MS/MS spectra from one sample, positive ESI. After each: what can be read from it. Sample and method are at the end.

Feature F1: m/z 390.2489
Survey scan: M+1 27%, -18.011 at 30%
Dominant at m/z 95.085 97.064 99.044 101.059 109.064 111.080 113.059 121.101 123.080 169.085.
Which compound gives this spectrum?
Ion formula probably C19H36NO7+. It comes off at 11.9 min. Energy setting: 35.
Peaks: 95.085: C7H11+; 97.064: C6H9O+; 99.044: C5H7O2+; 101.059: C5H9O2+; 109.064: C7H9O+; 111.080: C7H11O+; 113.059: C6H9O2+; 121.101: C9H13+; 123.080: C8H11O+; 169.085: C9H13O3+

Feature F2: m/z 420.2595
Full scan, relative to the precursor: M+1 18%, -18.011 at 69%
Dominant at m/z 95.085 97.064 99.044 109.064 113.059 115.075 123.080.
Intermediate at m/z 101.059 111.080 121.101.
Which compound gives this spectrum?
The ion is C20H38NO8+. It comes off at 12.5 min. Energy setting: 35.
Peaks: 95.085: C7H11+; 97.064: C6H9O+; 99.044: C5H7O2+; 101.059: C5H9O2+; 109.064: C7H9O+; 111.080: C7H11O+; 113.059: C6H9O2+; 115.075: C6H11O2+; 121.101: C9H13+; 123.080: C8H11O+

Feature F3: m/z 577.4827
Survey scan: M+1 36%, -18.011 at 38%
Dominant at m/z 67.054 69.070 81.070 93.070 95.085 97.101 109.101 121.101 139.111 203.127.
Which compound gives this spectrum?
The ion is C36H65O5+. Class: Fatty Acyls. It comes off at 11.7 min. Energy setting: 35.
Peaks: 67.054: C5H7+; 69.070: C5H9+; 81.070: C6H9+; 93.070: C7H9+; 95.085: C7H11+; 97.101: C7H13+; 109.101: C8H13+; 121.101: C9H13+; 139.111: C9H15O+; 203.127: C10H19O4+

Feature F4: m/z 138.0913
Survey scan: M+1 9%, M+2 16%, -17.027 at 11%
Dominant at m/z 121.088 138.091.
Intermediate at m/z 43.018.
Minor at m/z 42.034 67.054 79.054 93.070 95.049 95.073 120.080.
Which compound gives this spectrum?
C8H12NO+; most likely C8H11NO as [M+H]+. No structure assigned. It comes off at 12.4 min. Energy setting: 35.
Possible structures (probability): 25% 2,4,6-Trimethylpyridine 1-oxide, Cc1cc(C)[n+]([O-])c(C)c1 as [M+H]+; 13% 1-hydroxy-2,4,5-trimethylpyridin-1-ium, Cc1cc(C)[n+](O)cc1C as [M]+; 9% 1-hydroxy-2,3,6-trimethylpyridin-1-ium, Cc1ccc(C)[n+](O)c1C as [M]+; 7% 1-hydroxy-2,3,4-trimethylpyridin-1-ium, Cc1cc[n+](O)c(C)c1C as [M]+; 4% 2,3,5-trimethyl-1-oxidopyridin-1-ium, Cc1cc(C)c(C)[n+]([O-])c1 as [M+H]+; 42% other
Peaks: 42.034: C2H4N+ loss of C6H8O; 43.018: C2H3O+ loss of C6H9N; 67.054: C5H7+ loss of C3H5NO; 79.054: C6H7+ loss of C2H5NO; 93.070: C7H9+ loss of CH3NO; 95.049: C6H7O+ loss of C2H5N; 120.080: C8H10N+ loss of H2O; 121.088: C8H11N+•; 138.091: C8H12NO+ precursor

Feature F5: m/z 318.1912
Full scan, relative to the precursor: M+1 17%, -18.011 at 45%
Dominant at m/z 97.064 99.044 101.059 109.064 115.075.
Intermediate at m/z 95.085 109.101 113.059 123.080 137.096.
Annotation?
The ion is C15H28NO6+. It comes off at 12.0 min. Energy setting: 35.
Peaks: 95.085: C7H11+; 97.064: C6H9O+; 99.044: C5H7O2+; 101.059: C5H9O2+; 109.064: C7H9O+; 109.101: C8H13+; 113.059: C6H9O2+; 115.075: C6H11O2+; 123.080: C8H11O+ loss of C7H17NO5; 137.096: C9H13O+ loss of C6H15NO5

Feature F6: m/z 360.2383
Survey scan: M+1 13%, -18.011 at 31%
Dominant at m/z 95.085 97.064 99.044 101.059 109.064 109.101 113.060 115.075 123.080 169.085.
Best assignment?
The ion is C18H34NO6+. It comes off at 11.9 min. Energy setting: 35.
Peaks: 95.085: C7H11+; 97.064: C6H9O+; 99.044: C5H7O2+; 101.059: C5H9O2+; 109.064: C7H9O+; 109.101: C8H13+; 113.060: C6H9O2+; 115.075: C6H11O2+; 123.080: C8H11O+; 169.085: C9H13O3+ loss of C9H21NO3

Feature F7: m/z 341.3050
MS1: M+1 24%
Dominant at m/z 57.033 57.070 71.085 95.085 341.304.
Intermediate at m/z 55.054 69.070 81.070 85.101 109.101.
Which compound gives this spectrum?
The ion is C21H41O3+. Class: Glycerolipids. It comes off at 11.6 min. Energy setting: 35.
Peaks: 55.054: C4H7+; 57.033: C3H5O+; 57.070: C4H9+; 69.070: C5H9+; 71.085: C5H11+; 81.070: C6H9+; 85.101: C6H13+; 95.085: C7H11+; 109.101: C8H13+; 341.304: C21H41O3+ precursor

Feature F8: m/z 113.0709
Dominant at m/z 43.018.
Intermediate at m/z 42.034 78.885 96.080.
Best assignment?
The ion is C5H9N2O+. It comes off at 11.7 min. Energy setting: 35.
Peaks: 42.034: C2H4N+ loss of C3H5NO; 43.018: C2H3O+ loss of C3H6N2

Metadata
Organism: Homo sapiens
MS platform: Thermo Orbitrap Fusion Lumos Tribrid
Run details: clinical group: leukemia, short-term responder to CD19 CAR T therapy; method: reversed-phase positive; material: bone marrow serum; time: day 28 after CAR T infusion; treatment: CD19 CAR T cell therapy; sample source: Bone marrow serum
Project: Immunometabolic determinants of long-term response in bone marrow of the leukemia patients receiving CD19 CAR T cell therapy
